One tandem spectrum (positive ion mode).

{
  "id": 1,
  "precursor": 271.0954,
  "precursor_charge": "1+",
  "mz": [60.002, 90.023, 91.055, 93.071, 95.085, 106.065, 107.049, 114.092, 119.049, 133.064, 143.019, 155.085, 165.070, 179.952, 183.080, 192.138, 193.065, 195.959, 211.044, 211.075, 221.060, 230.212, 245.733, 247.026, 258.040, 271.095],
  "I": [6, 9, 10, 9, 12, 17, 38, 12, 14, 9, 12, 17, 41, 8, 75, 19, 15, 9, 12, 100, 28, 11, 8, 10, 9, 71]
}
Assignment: The ion is C16H15O4+. (p = 1.00). Elutes at 7.8 min.
Annotated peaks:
  m/z 271.095 C16H15O4+ precursor
  m/z 221.060 C15H9O2+ (CH6O2 lost)
  m/z 211.075 C14H11O2+ (C2H4O2 lost)
  m/z 193.065 C14H9O+ (C2H6O3 lost)
  m/z 183.080 C13H11O+ (C3H4O3 lost)
  m/z 165.070 C13H9+
  m/z 155.085 C12H11+
  m/z 133.064 C9H9O+
  m/z 119.049 C8H7O+
  m/z 107.049 C7H7O+
  m/z 93.071 C7H9+
  m/z 91.055 C7H7+

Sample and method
Listed for the study as a whole: Bacteria, Fungi
MS platform: Q Exactive Plus
Material: building material coupon swab
Setting: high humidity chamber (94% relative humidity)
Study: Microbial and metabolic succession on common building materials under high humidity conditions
